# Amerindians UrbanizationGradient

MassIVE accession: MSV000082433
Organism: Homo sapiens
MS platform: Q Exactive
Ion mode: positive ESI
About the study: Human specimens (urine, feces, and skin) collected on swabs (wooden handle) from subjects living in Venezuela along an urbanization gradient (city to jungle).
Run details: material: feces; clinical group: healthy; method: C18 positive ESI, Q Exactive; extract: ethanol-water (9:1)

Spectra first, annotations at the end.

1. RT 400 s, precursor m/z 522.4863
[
262.2527 / 100 (C18H32N+)
250.2529 / 12 (C17H32N+)
280.2628 / 11 (C18H34NO+)
504.4658 / 7
263.2557 / 6
95.0855 / 6 (C7H11+)
264.2682 / 6 (C18H34N+)
81.0701 / 6 (C6H9+)
82.0653 / 5 (C5H8N+)
67.0548 / 3
109.1012 / 3
69.0700 / 3
83.0857 / 3
123.1168 / 2
57.0704 / 2
]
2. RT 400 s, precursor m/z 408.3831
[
140.1070 / 100 (C8H14NO+)
408.3849 / 88 (C26H50NO2+ (precursor))
98.0965 / 69 (C6H12N+)
123.0805 / 34 (C8H11O+)
122.0965 / 31 (C8H12N+)
95.0856 / 29 (C7H11+)
81.0701 / 27 (C6H9+)
96.0808 / 22 (C6H10N+)
141.0913 / 14 (C8H13O2+)
390.3758 / 8 (C26H48NO+ loss of H2O)
268.3006 / 7 (C18H38N+)
114.0916 / 6 (C6H12NO+)
57.0704 / 6 (C4H9+)
121.1015 / 6
348.3280 / 5 (C23H42NO+ loss of C3H8O)
99.0804 / 5 (C6H11O+)
93.0700 / 5 (C7H9+)
109.1012 / 5 (C8H13+)
69.0704 / 5 (C5H9+)
79.0545 / 3
107.0856 / 3
71.0859 / 3
67.0546 / 3
123.1169 / 3
131.1183 / 3
135.1165 / 3
119.0858 / 3
105.0700 / 2
83.0855 / 2
107.0729 / 2
150.0914 / 2
85.1013 / 2
]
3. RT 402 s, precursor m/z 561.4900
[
561.4907 / 100 (C36H65O4+ (precursor))
95.0855 / 99 (C7H11+)
81.0701 / 90 (C6H9+)
109.1012 / 65 (C8H13+)
67.0546 / 61 (C5H7+)
262.2529 / 38
135.1167 / 34
121.1011 / 33
69.0702 / 33 (C5H9+)
123.1168 / 32 (C9H15+)
93.0700 / 31 (C7H9+)
83.0857 / 31 (C6H11+)
97.1011 / 26 (C7H13+)
107.0855 / 23 (C8H11+)
105.0700 / 23 (C8H9+)
137.1324 / 22 (C10H17+)
133.1011 / 21 (C10H13+)
159.1173 / 20 (C12H15+)
149.1324 / 20 (C11H17+)
543.4843 / 20
119.0855 / 20 (C9H11+)
386.3770 / 19
57.0703 / 19 (C4H9+)
55.0548 / 19 (C4H7+)
264.2684 / 17
147.1169 / 17 (C11H15+)
279.2310 / 15 (C18H31O2+)
71.0858 / 13 (C5H11+)
145.1014 / 13 (C11H13+)
111.1171 / 12 (C8H15+)
131.0856 / 12 (C10H11+)
447.3455 / 11 (C28H47O4+)
79.0543 / 11 (C6H7+)
161.1323 / 11 (C12H17+)
387.3817 / 11 (C24H51O3+)
151.1479 / 11 (C11H19+)
]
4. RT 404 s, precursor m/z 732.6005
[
552.5350 / 100 (C35H70NO3+)
284.2944 / 52 (C18H38NO+)
570.5462 / 41 (C35H72NO4+)
266.2840 / 37 (C18H36N+)
184.0733 / 25 (C9H12O4+•)
81.0701 / 23 (C6H9+)
95.0856 / 23 (C7H11+)
60.0449 / 21 (C2H6NO+)
534.5239 / 19 (C35H68NO2+)
109.1012 / 17 (C8H13+)
414.3003 / 17
83.0857 / 16 (C6H11+)
553.5366 / 14
97.1012 / 12 (C7H13+)
69.0702 / 12 (C5H9+)
67.0547 / 12 (C5H7+)
268.2635 / 11 (C17H34NO+)
135.1169 / 10
87.0441 / 9 (C4H7O2+)
415.3031 / 8
326.3057 / 8 (C20H40NO2+)
123.1168 / 8 (C9H15+)
57.0704 / 8 (C4H9+)
302.3051 / 8 (C18H40NO2+)
121.1014 / 7
71.0858 / 7 (C5H11+)
107.0858 / 7 (C8H11+)
55.0548 / 7 (C4H7+)
149.1326 / 6 (C11H17+)
93.0703 / 6 (C7H9+)
111.1170 / 6 (C8H15+)
70.0655 / 6 (C4H8N+)
201.1638 / 6 (C15H21+)
147.1167 / 5 (C11H15+)
254.2837 / 5 (C17H36N+)
76.0396 / 5 (C2H6NO2+)
]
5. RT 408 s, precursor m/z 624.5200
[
81.0700 / 100 (C6H9+)
95.0855 / 96 (C7H11+)
145.0608 / 93
277.2160 / 85 (C18H29O2+)
265.2721 / 70
264.2679 / 69 (C18H34N+)
313.2723 / 68 (C19H37O3+)
109.1013 / 67 (C8H13+)
151.1121 / 66 (C10H15O+)
589.4833 / 53 (C37H65O5+ loss of H2O + NH3)
107.0854 / 52 (C8H11+)
121.1012 / 51
93.0699 / 47 (C7H9+)
67.0545 / 47 (C5H7+)
69.0702 / 47 (C5H9+)
135.1169 / 44
133.1014 / 43 (C10H13+)
57.0704 / 38 (C4H9+)
83.0857 / 38 (C6H11+)
71.0858 / 36 (C5H11+)
137.0963 / 36 (C9H13O+)
97.1015 / 33 (C7H13+)
79.0543 / 33 (C6H7+)
147.1169 / 32 (C11H15+)
179.1428 / 31 (C12H19O+)
119.0856 / 31 (C9H11+)
149.1326 / 28 (C11H17+)
351.2542 / 27 (C21H35O4+)
105.0700 / 26 (C8H9+)
55.0548 / 25 (C4H7+)
161.1325 / 25 (C12H17+)
447.3456 / 25
145.1011 / 25 (C11H13+)
123.1167 / 25 (C9H15+)
125.0961 / 23 (C8H13O+)
155.1067 / 22 (C9H15O2+)
]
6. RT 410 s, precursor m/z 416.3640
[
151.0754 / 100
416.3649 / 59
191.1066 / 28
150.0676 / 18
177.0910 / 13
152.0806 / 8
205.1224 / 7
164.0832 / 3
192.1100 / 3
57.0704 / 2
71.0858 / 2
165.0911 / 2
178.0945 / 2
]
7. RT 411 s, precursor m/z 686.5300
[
309.2569 / 100 (C23H33+)
355.2634 / 85 (C24H35O2+)
299.2574 / 82 (C18H35O3+)
337.2519 / 60 (C24H33O+)
145.1012 / 55 (C11H13+)
149.1325 / 48 (C11H17+)
430.2947 / 47 (C26H40NO4+)
81.0701 / 45 (C6H9+)
95.0856 / 45 (C7H11+)
109.1012 / 34 (C8H13+)
163.1482 / 26 (C12H19+)
71.0859 / 24 (C5H11+)
147.1168 / 23 (C11H15+)
123.1169 / 22 (C9H15+)
135.1167 / 21
97.1011 / 21 (C7H13+)
83.0857 / 21 (C6H11+)
121.1011 / 21
227.1439 / 20 (C16H19O+)
107.0856 / 20 (C8H11+)
57.0704 / 20 (C4H9+)
412.2851 / 18 (C26H38NO3+)
199.1488 / 18 (C15H19+)
73.0287 / 18 (C3H5O2+)
319.2411 / 18 (C24H31+)
69.0702 / 17 (C5H9+)
111.1169 / 17 (C8H15+)
245.1539 / 17 (C16H21O2+)
119.0854 / 17 (C9H11+)
215.1796 / 17 (C16H23+)
133.1010 / 16 (C10H13+)
141.1272 / 15 (C9H17O+)
201.1642 / 15 (C15H21+)
159.1168 / 15 (C12H15+)
67.0547 / 14 (C5H7+)
93.0700 / 14 (C7H9+)
]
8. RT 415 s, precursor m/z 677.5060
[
677.5076 / 100 (C37H70N2NaO7+ (precursor))
128.0319 / 21 (C3H7NNaO3+)
435.2830 / 18 (C22H40N2NaO5+)
590.4764 / 14
348.2507 / 9
417.2715 / 4 (C22H38N2NaO4+)
659.4977 / 4 (C37H68N2NaO6+ loss of H2O)
110.0215 / 4 (C3H5NNaO2+)
95.0855 / 3 (C7H11+)
81.0698 / 3 (C6H9+)
109.1012 / 2 (C8H13+)
107.0854 / 2 (C8H11+)
59.0496 / 2 (C3H7O+)
69.0703 / 2 (C5H9+)
149.1328 / 2 (C11H17+)
544.4704 / 1
93.0700 / 1 (C7H9+)
591.4816 / 1
83.0857 / 1 (C6H11+)
67.0543 / 1 (C5H7+)
373.2832 / 1
147.1171 / 1
145.1012 / 1
105.0698 / 1
121.1013 / 1
447.3491 / 1
572.4658 / 1
436.2831 / 1
135.1167 / 1
119.0852 / 1
133.1008 / 1
615.5091 / 1
123.1169 / 1
184.0732 / 1
161.1325 / 1
57.0704 / 1
]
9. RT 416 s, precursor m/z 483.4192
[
69.0703 / 100 (C5H9+)
95.0856 / 74 (C7H11+)
121.1012 / 66
81.0701 / 60 (C6H9+)
107.0856 / 59 (C8H11+)
109.1012 / 55 (C8H13+)
71.0859 / 42 (C5H11+)
83.0857 / 41 (C6H11+)
282.2788 / 38
123.1167 / 38 (C9H15+)
149.1331 / 38 (C11H17+)
57.0703 / 34 (C4H9+)
135.1168 / 32
93.0699 / 31 (C7H9+)
163.1482 / 30 (C12H19+)
483.4173 / 30 (C33H55O2+ (precursor))
137.1323 / 25 (C10H17+)
133.1012 / 25 (C10H13+)
175.1480 / 23 (C13H19+)
161.1327 / 22 (C12H17+)
177.1639 / 21 (C13H21+)
181.1223 / 21 (C11H17O2+)
235.1698 / 21 (C15H23O2+)
119.0858 / 21 (C9H11+)
97.1014 / 20 (C7H13+)
147.1167 / 19 (C11H15+)
153.0911 / 17 (C9H13O2+)
221.1548 / 16 (C14H21O2+)
151.1481 / 16 (C11H19+)
189.1636 / 14 (C14H21+)
165.0909 / 13 (C10H13O2+)
195.1380 / 12 (C12H19O2+)
173.1329 / 12 (C13H17+)
203.1794 / 12 (C15H23+)
161.0962 / 12 (C11H13O+)
447.3474 / 12
]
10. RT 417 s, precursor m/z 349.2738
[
349.2742 / 100 (C22H37O3+ (precursor))
179.1431 / 62 (C12H19O+)
123.0805 / 30 (C8H11O+)
293.2106 / 18 (C18H29O3+ loss of C4H8)
224.1280 / 9
81.0700 / 7 (C6H9+)
331.2637 / 6 (C22H35O2+ loss of H2O)
95.0857 / 6 (C7H11+)
83.0858 / 5 (C6H11+)
69.0703 / 5 (C5H9+)
107.0855 / 4 (C8H11+)
109.1011 / 4 (C8H13+)
109.0648 / 4 (C7H9O+)
121.1011 / 3
71.0859 / 3 (C5H11+)
119.0858 / 3 (C9H11+)
133.1013 / 3 (C10H13+)
93.0699 / 3 (C7H9+)
180.1464 / 3
67.0545 / 3 (C5H7+)
147.1168 / 2
123.1168 / 2
137.0961 / 2
105.0700 / 2
206.1176 / 2
135.1168 / 2
164.1077 / 2
289.2527 / 1
125.0960 / 1
159.1172 / 1
111.0805 / 1
193.1586 / 1
97.0647 / 1
55.0548 / 1
57.0704 / 1
173.1325 / 1
]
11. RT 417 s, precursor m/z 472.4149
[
472.4144 / 100 (C31H54NO2+ (precursor))
86.0602 / 60 (C4H8NO+)
85.0285 / 24 (C4H5O2+)
455.3883 / 10 (C31H51O2+ loss of NH3)
454.4039 / 6 (C31H52NO+ loss of H2O)
95.0856 / 4 (C7H11+)
58.0656 / 4 (C3H8N+)
424.3957 / 3 (C30H50N+ loss of CH4O2)
81.0700 / 3 (C6H9+)
60.0812 / 2 (C3H10N+)
442.4054 / 2 (C30H52NO+ loss of CH2O)
109.1012 / 2
425.3784 / 2
180.1020 / 2
83.0858 / 2
107.0856 / 2
97.1011 / 2
161.1325 / 2
123.1169 / 2
145.0497 / 2
121.1014 / 1
149.1327 / 1
72.0448 / 1
69.0703 / 1
]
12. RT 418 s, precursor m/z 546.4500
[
546.4506 / 100 (C34H60NO4+ (precursor))
386.3787 / 91 (C27H48N+)
125.0597 / 14 (C7H9O2+)
95.0854 / 14 (C7H11+)
81.0700 / 13 (C6H9+)
160.0970 / 11 (C7H14NO3+)
235.1310 / 11
528.4401 / 10 (C34H58NO3+ loss of H2O)
422.2423 / 10
255.1486 / 9 (C13H21NO4+•)
143.0702 / 9 (C7H11O3+)
387.3819 / 9
142.0861 / 8 (C7H12NO2+)
135.1166 / 8
121.1012 / 7
511.4124 / 7 (C34H55O3+ loss of H2O + NH3)
109.1010 / 6 (C8H13+)
132.0653 / 6 (C5H10NO3+)
161.1318 / 6 (C12H17+)
97.1012 / 6 (C7H13+)
147.1170 / 6 (C11H15+)
149.1322 / 6 (C11H17+)
107.0853 / 6 (C8H11+)
83.0855 / 6 (C6H11+)
69.0701 / 6 (C5H9+)
119.0854 / 3
420.3482 / 3
529.4240 / 3
147.0475 / 3
67.0544 / 3
70.0653 / 3
114.0547 / 3
124.0757 / 3
97.0649 / 3
133.1012 / 3
123.1168 / 2
]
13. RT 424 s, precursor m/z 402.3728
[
402.3731 / 100 (C27H48NO+ (precursor))
95.0856 / 10 (C7H11+)
135.1168 / 7
161.1326 / 7 (C12H17+)
369.3518 / 7
147.1168 / 7 (C11H15+)
121.1012 / 6
81.0700 / 6 (C6H9+)
109.1013 / 6 (C8H13+)
83.0857 / 5 (C6H11+)
107.0855 / 5 (C8H11+)
149.1325 / 5 (C11H17+)
123.1168 / 3 (C9H15+)
97.1013 / 3 (C7H13+)
133.1013 / 3 (C10H13+)
69.0702 / 3 (C5H9+)
57.0704 / 3 (C4H9+)
175.1481 / 3 (C13H19+)
163.1478 / 2 (C12H19+)
71.0858 / 2 (C5H11+)
93.0701 / 2 (C7H9+)
201.1634 / 2 (C15H21+)
111.1168 / 2 (C8H15+)
119.0856 / 2 (C9H11+)
215.1795 / 2 (C16H23+)
105.0699 / 2 (C8H9+)
137.1323 / 2 (C10H17+)
243.2104 / 2 (C18H27+)
67.0546 / 2 (C5H7+)
189.1632 / 2 (C14H21+)
187.1481 / 1 (C14H19+)
217.1954 / 1 (C16H25+)
384.3640 / 1 (C27H46N+ loss of H2O)
159.1174 / 1 (C12H15+)
151.1482 / 1 (C11H19+)
55.0548 / 1 (C4H7+)
]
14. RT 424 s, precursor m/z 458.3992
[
458.4006 / 100 (C30H52NO2+ (precursor))
441.3733 / 35 (C30H49O2+ loss of NH3)
440.3891 / 20 (C30H50NO+ loss of H2O)
95.0855 / 17 (C7H11+)
423.3618 / 14 (C30H47O+ loss of H2O + NH3)
109.1012 / 11 (C8H13+)
85.0286 / 11 (C4H5O2+)
81.0701 / 10 (C6H9+)
121.1009 / 9
107.0854 / 8 (C8H11+)
119.0855 / 8 (C9H11+)
123.1168 / 8 (C9H15+)
97.1013 / 7 (C7H13+)
83.0857 / 7 (C6H11+)
71.0860 / 7 (C5H11+)
69.0703 / 6 (C5H9+)
135.1168 / 6
57.0705 / 6 (C4H9+)
133.1011 / 6 (C10H13+)
105.0701 / 5 (C8H9+)
147.1170 / 5 (C11H15+)
145.1012 / 5 (C11H13+)
93.0701 / 5 (C7H9+)
159.1170 / 5 (C12H15+)
149.1330 / 5 (C11H17+)
161.1332 / 4 (C12H17+)
411.3639 / 4 (C29H47O+ loss of CH5NO)
161.0967 / 4 (C11H13O+)
171.1169 / 4 (C13H15+)
442.3783 / 4
203.1801 / 4 (C15H23+)
189.1280 / 4 (C13H17O+)
405.3523 / 3 (C30H45+ loss of 2 H2O + NH3)
315.3047 / 3 (C23H39+)
135.0806 / 3 (C9H11O+)
174.1280 / 3 (C12H16N+)
]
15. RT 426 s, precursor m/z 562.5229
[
264.2683 / 100 (C18H34N+)
262.2527 / 19 (C18H32N+)
282.2784 / 11 (C18H36NO+)
252.2683 / 9 (C17H34N+)
95.0855 / 8 (C7H11+)
81.0701 / 8 (C6H9+)
265.2725 / 7
119.0855 / 5 (C9H11+)
147.1170 / 5 (C11H15+)
121.1012 / 5
67.0546 / 4 (C5H7+)
82.0653 / 4 (C5H8N+)
544.5081 / 4 (C36H66NO2+ loss of H2O)
107.0854 / 4 (C8H11+)
93.0701 / 4 (C7H9+)
223.1306 / 4
109.1013 / 4
105.0700 / 4
235.1309 / 3
69.0702 / 3
261.1849 / 3
83.0856 / 2
280.2636 / 2
135.1170 / 2
123.1169 / 2
60.0448 / 2
]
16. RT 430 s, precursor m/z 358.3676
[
358.3683 / 100 (C22H48NO2+ (precursor))
88.0758 / 6
106.0863 / 6
340.3564 / 5 (C22H46NO+ loss of H2O)
70.0655 / 3
121.1013 / 3
149.1331 / 2 (C11H17+)
57.0704 / 1 (C4H9+)
102.0915 / 1
95.0857 / 1 (C7H11+)
109.1012 / 1 (C8H13+)
135.1166 / 1
81.0700 / 1 (C6H9+)
71.0858 / 1 (C5H11+)
83.0857 / 1 (C6H11+)
216.8465 / 1
247.1665 / 1
119.0860 / 1
159.1163 / 1
163.1474 / 1 (C12H19+)
181.1212 / 1
67.0546 / 1 (C5H7+)
342.3550 / 1
121.0931 / 1
161.1317 / 1
]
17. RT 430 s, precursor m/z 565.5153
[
265.2522 / 100 (C18H33O+)
95.0855 / 63 (C7H11+)
83.0856 / 60 (C6H11+)
81.0700 / 58 (C6H9+)
97.1012 / 57 (C7H13+)
135.1167 / 56
247.2419 / 55 (C18H31+)
69.0702 / 53 (C5H9+)
121.1012 / 50
57.0704 / 49 (C4H9+)
71.0858 / 45 (C5H11+)
149.1325 / 39 (C11H17+)
109.1012 / 37 (C8H13+)
85.1013 / 30 (C6H13+)
163.1481 / 28 (C12H19+)
282.2783 / 28
107.0855 / 27 (C8H11+)
67.0546 / 27 (C5H7+)
310.3093 / 27
111.1168 / 23 (C8H15+)
93.0699 / 22 (C7H9+)
123.1168 / 19 (C9H15+)
139.1117 / 19 (C9H15O+)
55.0547 / 18 (C4H7+)
125.0961 / 18 (C8H13O+)
153.1273 / 17 (C10H17O+)
177.1637 / 17 (C13H21+)
97.0648 / 16 (C6H9O+)
111.0804 / 16 (C7H11O+)
167.1431 / 13 (C11H19O+)
283.2618 / 12 (C18H35O2+)
529.4976 / 12 (C36H65O2+ loss of 2 H2O)
191.1791 / 12 (C14H23+)
181.1586 / 11 (C12H21O+)
137.1324 / 11 (C10H17+)
151.1481 / 10 (C11H19+)
]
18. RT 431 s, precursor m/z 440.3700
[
85.0286 / 100 (C4H5O2+)
440.3745 / 44 (C26H50NO4+ (precursor))
87.0442 / 42 (C4H7O2+)
381.3006 / 16 (C23H41O4+ loss of C3H9N)
297.2783 / 9 (C19H37O2+)
60.0812 / 7 (C3H10N+)
279.2682 / 6 (C19H35O+)
59.0496 / 5 (C3H7O+)
69.0702 / 4
399.3607 / 4
83.0858 / 3
81.0702 / 3
57.0705 / 3
382.3016 / 3
97.1012 / 3
95.0856 / 2
144.1021 / 2
97.0649 / 2
109.0650 / 2
]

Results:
1 (522.4863): The ion is C33H64NO3+. Likely class: Fatty Acyls.
2 (408.3831): Formula only (level 4): ion C26H50NO2+; adduct uncertain.
3 (561.4900): The ion is C36H65O4+. Estimated probability 1.00.
4 (732.6005): Lipid HexCer 35:0;O3 (C41H81NO9, [M+H]+); chains and positions are not fixed. Estimated probability 0.93.
5 (624.5200): The ion is C37H70NO6+. Estimated probability 1.00.
6 (416.3640): Not annotated.
7 (686.5300): Likely formula C42H71NO6 ([M+H]+, ion C42H72NO6+). Likely class: Steroids and steroid derivatives. Estimated probability 0.95.
Ranked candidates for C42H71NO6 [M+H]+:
CCCCCCCCCCCCCCCC(=O)OC1CCC2(C)C(CCC3C2CC(=O)C2(C)C(C(C)CCC(=O)NCC(=O)O)CCC32)C1 (in silico) 0.17
not listed 0.83
8 (677.5060): Likely formula C37H70N2O7 ([M+Na]+, ion C37H70N2NaO7+). Likely class: Carboxylic acids and derivatives. Estimated probability 0.98.
Ranked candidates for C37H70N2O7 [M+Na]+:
CC(C)CCCCCCCCCCCC(=O)OC(CCCCCCCCCCCC(C)C)CC(=O)NCC(=O)NC(CO)C(=O)O 0.44
NAGlySer 15:0/17:0, CCCCCCCCCCCCCCC(=O)OC(CCCCCCCC)CCCCCCCC(=O)NCC(=O)NC(CO)C(=O)O 0.16
CCCC(C)CCCCCCCCCC(CC(=O)NCC(=O)NC(CO)C(=O)O)OC(=O)CCCCCCCCCCCC(C)C 0.05
not listed 0.35
9 (483.4192): Likely formula C33H54O2 ([M+H]+, ion C33H55O2+). Estimated probability 0.84.
10 (349.2738): The ion is C22H37O3+. Estimated probability 0.99.
11 (472.4149): Best formula C31H53NO2 as [M+H]+; not identified further.
12 (546.4500): Best ion formula, uncertain: C34H60NO4+.
13 (402.3728): The ion is C27H48NO+.
14 (458.3992): The ion is C30H52NO2+.
15 (562.5229): Likely formula C36H67NO3 ([M+H]+, ion C36H68NO3+). Estimated probability 0.93.
16 (358.3676): The ion is C22H48NO2+. Estimated probability 1.00.
17 (565.5153): The ion is C36H69O4+. Estimated probability 0.98.
18 (440.3700): The ion is C26H50NO4+.
